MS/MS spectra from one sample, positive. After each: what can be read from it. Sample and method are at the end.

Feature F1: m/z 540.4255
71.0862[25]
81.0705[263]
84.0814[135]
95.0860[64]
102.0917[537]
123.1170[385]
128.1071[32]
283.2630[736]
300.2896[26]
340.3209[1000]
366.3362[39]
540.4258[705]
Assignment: Ion formula C31H58NO6+; adduct and structure open. Likely class: Fatty Acyls. Retention 680 s.
Peak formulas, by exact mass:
  81.0705: C6H9+
  84.0814: C5H10N+
  95.0860: C7H11+
  102.0917: C5H12NO+
  123.1170: C9H15+
  283.2630: C18H35O2+
  340.3209: C21H42NO2+
  540.4258: C31H58NO6+ precursor

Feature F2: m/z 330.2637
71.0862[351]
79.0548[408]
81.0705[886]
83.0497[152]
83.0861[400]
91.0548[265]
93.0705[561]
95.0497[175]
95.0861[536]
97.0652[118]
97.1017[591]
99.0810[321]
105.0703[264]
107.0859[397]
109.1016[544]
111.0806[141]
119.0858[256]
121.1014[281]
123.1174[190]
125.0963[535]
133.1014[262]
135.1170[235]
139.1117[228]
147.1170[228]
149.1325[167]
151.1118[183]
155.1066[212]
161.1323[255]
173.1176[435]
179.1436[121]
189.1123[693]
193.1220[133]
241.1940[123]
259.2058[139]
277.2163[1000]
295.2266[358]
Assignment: Ion formula C18H36NO4+; adduct and structure open. Retention 681 s.
Peak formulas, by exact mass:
  71.0862: C5H11+
  79.0548: C6H7+
  81.0705: C6H9+
  83.0497: C5H7O+
  83.0861: C6H11+
  91.0548: C7H7+
  93.0705: C7H9+
  95.0497: C6H7O+
  95.0861: C7H11+
  97.0652: C6H9O+
  97.1017: C7H13+
  99.0810: C6H11O+
  105.0703: C8H9+
  107.0859: C8H11+
  109.1016: C8H13+
  111.0806: C7H11O+
  119.0858: C9H11+
  121.1014: C9H13+
  123.1174: C9H15+
  125.0963: C8H13O+
  133.1014: C10H13+ (C8H23NO4 lost)
  135.1170: C10H15+ (C8H21NO4 lost)
  139.1117: C9H15O+ (C9H21NO3 lost)
  147.1170: C11H15+ (C7H21NO4 lost)
  149.1325: C11H17+ (C7H19NO4 lost)
  151.1118: C10H15O+ (C8H21NO3 lost)
  155.1066: C9H15O2+ (C9H21NO2 lost)
  161.1323: C12H17+ (C6H19NO4 lost)
  173.1176: C9H17O3+ (C9H19NO lost)
  179.1436: C12H19O+ (C6H17NO3 lost)
  189.1123: C9H17O4+ (C9H19N lost)
  259.2058: C18H27O+ (H9NO3 lost)
  277.2163: C18H29O2+ (2 H2O + NH3 lost)
  295.2266: C18H31O3+ (H2O + NH3 lost)

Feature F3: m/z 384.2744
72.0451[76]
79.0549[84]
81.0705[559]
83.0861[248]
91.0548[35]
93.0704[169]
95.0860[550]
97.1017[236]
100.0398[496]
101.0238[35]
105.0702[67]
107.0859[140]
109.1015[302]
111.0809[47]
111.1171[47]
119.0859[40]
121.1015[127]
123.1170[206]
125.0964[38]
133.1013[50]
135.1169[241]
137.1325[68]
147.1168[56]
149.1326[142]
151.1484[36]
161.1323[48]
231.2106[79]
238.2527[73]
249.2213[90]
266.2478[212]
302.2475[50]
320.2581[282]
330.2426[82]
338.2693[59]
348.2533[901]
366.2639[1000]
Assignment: Ion formula C21H38NO5+; adduct and structure open. Retention 688 s.
Peak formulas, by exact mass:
  72.0451: C3H6NO+
  79.0549: C6H7+
  81.0705: C6H9+
  83.0861: C6H11+
  93.0704: C7H9+
  95.0860: C7H11+
  97.1017: C7H13+
  100.0398: C4H6NO2+
  105.0702: C8H9+
  107.0859: C8H11+
  109.1015: C8H13+
  111.0809: C7H11O+
  111.1171: C8H15+
  119.0859: C9H11+
  121.1015: C9H13+
  123.1170: C9H15+
  133.1013: C10H13+
  135.1169: C10H15+
  137.1325: C10H17+
  147.1168: C11H15+
  149.1326: C11H17+
  161.1323: C12H17+
  231.2106: C17H27+ (C4H11NO5 lost)
  238.2527: C16H32N+ (C5H6O5 lost)
  249.2213: C17H29O+ (C4H9NO4 lost)
  266.2478: C17H32NO+ (C4H6O4 lost)
  320.2581: C20H34NO2+ (CH2O2 + H2O lost)
  330.2426: C21H32NO2+ (3 H2O lost)
  338.2693: C20H36NO3+ (CH2O2 lost)
  348.2533: C21H34NO3+ (2 H2O lost)
  366.2639: C21H36NO4+ (H2O lost)

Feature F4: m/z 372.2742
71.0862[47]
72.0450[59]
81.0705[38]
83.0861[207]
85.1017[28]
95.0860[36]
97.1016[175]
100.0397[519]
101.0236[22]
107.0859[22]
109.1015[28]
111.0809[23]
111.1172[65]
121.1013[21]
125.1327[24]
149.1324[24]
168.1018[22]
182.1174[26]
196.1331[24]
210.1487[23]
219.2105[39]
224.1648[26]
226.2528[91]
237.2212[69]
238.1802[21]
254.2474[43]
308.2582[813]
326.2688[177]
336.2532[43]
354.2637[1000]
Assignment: Ion C20H38NO5+, likely [M+H]+ of C20H37NO5; structure open. Retention 691 s.
Peak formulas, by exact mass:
  71.0862: C5H11+
  72.0450: C3H6NO+
  83.0861: C6H11+
  97.1016: C7H13+
  100.0397: C4H6NO2+
  111.1172: C8H15+
  226.2528: C15H32N+ (C5H6O5 lost)
  237.2212: C16H29O+ (C4H9NO4 lost)
  308.2582: C19H34NO2+ (CH2O2 + H2O lost)
  326.2688: C19H36NO3+ (CH2O2 lost)
  336.2532: C20H34NO3+ (2 H2O lost)
  354.2637: C20H36NO4+ (H2O lost)
Chance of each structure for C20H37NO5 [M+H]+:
  0.18 CCCCCCCCCCCCCCC(NC(=O)CCC(=O)O)C(=O)O (in silico)
  0.82 something else

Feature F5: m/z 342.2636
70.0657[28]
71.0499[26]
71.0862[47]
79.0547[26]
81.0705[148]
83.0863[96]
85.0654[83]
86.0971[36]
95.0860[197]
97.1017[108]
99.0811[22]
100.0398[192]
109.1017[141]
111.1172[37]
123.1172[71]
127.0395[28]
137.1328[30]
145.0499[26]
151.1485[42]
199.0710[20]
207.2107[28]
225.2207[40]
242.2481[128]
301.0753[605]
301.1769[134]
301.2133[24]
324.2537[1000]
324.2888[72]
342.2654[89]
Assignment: Ion formula C19H36NO4+; adduct and structure open. Retention 693 s.
Peak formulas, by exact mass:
  71.0862: C5H11+
  81.0705: C6H9+
  83.0863: C6H11+
  85.0654: C5H9O+
  95.0860: C7H11+
  97.1017: C7H13+
  100.0398: C4H6NO2+
  109.1017: C8H13+
  123.1172: C9H15+
  151.1485: C11H19+ (C8H17NO4 lost)
  242.2481: C15H32NO+ (C4H4O3 lost)
  324.2537: C19H34NO3+ (H2O lost)
  342.2654: C19H36NO4+ precursor

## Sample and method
Sample origin: Streptomyces clavuligerus
Acquired on: Q Exactive
Study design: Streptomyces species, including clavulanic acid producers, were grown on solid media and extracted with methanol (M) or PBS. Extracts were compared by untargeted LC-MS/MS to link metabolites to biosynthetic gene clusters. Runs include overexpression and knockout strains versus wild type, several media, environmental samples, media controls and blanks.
Genotype: nocE overexpression
Extract: methanol
Data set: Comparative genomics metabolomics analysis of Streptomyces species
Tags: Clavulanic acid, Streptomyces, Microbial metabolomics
